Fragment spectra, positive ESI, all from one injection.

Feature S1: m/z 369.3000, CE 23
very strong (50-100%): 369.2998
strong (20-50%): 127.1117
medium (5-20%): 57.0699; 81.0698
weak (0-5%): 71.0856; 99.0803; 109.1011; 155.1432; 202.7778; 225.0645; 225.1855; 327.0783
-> The ion is C22H41O4+. tR 10.3 min.
Peaks:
  57.0699 = C4H9+
  81.0698 = C6H9+
  99.0803 = C6H11O+
  109.1011 = C8H13+
  127.1117 = C8H15O+
  225.1855 = C14H25O2+
  369.2998 = C22H41O4+ precursor

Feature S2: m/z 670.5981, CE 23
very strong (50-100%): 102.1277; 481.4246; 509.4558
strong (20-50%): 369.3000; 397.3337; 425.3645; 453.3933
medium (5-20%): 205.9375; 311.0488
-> The ion is C40H80NO6+. tR 10.4 min.
Peaks:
  369.3000 = C22H41O4+
  453.3933 = C28H53O4+
  481.4246 = C30H57O4+
  509.4558 = C32H61O4+

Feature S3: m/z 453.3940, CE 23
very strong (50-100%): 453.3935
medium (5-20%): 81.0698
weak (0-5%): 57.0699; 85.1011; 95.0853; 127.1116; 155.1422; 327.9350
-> The ion is C28H53O4+. May be an in-source fragment. tR 10.4 min.
Peaks:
  57.0699 = C4H9+
  81.0698 = C6H9+
  85.1011 = C6H13+
  95.0853 = C7H11+
  127.1116 = C8H15O+
  155.1422 = C10H19O+
  453.3935 = C28H53O4+ precursor

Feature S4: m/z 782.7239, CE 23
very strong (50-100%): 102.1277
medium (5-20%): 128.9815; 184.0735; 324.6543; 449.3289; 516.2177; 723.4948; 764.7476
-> The ion is C48H96NO6+. tR 10.3 min.
Peaks:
  128.9815 = C4HO5+

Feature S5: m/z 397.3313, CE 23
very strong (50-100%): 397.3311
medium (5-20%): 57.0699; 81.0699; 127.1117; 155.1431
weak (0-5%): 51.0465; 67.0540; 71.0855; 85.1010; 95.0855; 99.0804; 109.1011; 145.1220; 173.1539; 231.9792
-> The ion is C24H45O4+. tR 10.3 min.
Peaks:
  57.0699 = C4H9+
  67.0540 = C5H7+
  71.0855 = C5H11+
  81.0699 = C6H9+
  85.1010 = C6H13+
  95.0855 = C7H11+
  99.0804 = C6H11O+
  109.1011 = C8H13+
  127.1117 = C8H15O+
  145.1220 = C8H17O2+
  155.1431 = C10H19O+
  173.1539 = C10H21O2+
  397.3311 = C24H45O4+ precursor

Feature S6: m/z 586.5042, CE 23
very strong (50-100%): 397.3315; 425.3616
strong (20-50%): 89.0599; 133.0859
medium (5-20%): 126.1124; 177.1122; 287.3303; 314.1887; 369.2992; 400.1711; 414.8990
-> Best ion formula, uncertain: C34H68NO6+. tR 10.2 min.
Peaks:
  369.2992 = C22H41O4+
  397.3315 = C24H45O4+
  425.3616 = C26H49O4+

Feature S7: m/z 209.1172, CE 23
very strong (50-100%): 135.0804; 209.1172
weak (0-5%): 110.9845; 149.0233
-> The ion is C12H17O3+. tR 10.2 min.
Peaks:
  135.0804 = C9H11O+ (C3H6O2 lost)
  209.1172 = C12H17O3+ precursor

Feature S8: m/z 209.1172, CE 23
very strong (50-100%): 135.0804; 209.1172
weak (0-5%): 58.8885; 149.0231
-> The ion is C12H17O3+. tR 10.4 min.
Peaks:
  135.0804 = C9H11O+ (C3H6O2 lost)
  209.1172 = C12H17O3+ precursor

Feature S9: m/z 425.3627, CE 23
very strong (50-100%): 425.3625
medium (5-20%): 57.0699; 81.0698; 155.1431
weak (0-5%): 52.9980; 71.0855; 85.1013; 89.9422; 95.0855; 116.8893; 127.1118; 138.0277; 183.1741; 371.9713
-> The ion is C26H49O4+. tR 10.3 min.
Peaks:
  57.0699 = C4H9+
  71.0855 = C5H11+
  81.0698 = C6H9+
  85.1013 = C6H13+
  95.0855 = C7H11+
  127.1118 = C8H15O+
  155.1431 = C10H19O+
  183.1741 = C12H23O+
  425.3625 = C26H49O4+ precursor

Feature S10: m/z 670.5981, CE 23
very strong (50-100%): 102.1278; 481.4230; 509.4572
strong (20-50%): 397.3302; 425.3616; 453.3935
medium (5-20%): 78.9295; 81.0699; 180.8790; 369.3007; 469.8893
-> The ion is C40H80NO6+. tR 10.2 min.
Peaks:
  81.0699 = C6H9+
  369.3007 = C22H41O4+
  397.3302 = C24H45O4+
  425.3616 = C26H49O4+
  453.3935 = C28H53O4+
  509.4572 = C32H61O4+

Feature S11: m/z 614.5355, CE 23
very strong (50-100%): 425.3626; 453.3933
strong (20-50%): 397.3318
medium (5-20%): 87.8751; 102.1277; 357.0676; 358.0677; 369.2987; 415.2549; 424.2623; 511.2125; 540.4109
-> Likely formula C36H68O6 ([M+NH4]+, ion C36H72NO6+). tR 10.2 min.
Peaks:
  369.2987 = C22H41O4+
  397.3318 = C24H45O4+
  425.3626 = C26H49O4+
  453.3933 = C28H53O4+

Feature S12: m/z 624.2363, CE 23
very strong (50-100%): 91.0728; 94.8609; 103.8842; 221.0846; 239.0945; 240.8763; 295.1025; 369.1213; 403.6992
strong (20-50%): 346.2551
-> No confident match or formula. tR 10.2 min.

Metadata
Organism or sample type: Homo sapiens
MS platform: Thermo Orbitrap Exploris 240
Preparation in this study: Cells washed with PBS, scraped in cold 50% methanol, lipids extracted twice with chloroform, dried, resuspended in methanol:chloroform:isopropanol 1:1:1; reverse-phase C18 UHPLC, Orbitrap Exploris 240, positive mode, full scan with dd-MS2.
Treatment: mock infection
Time: 72 hours post infection
Strain: HFF-hTERT fibroblasts
Material: cultured fibroblast cells
Study: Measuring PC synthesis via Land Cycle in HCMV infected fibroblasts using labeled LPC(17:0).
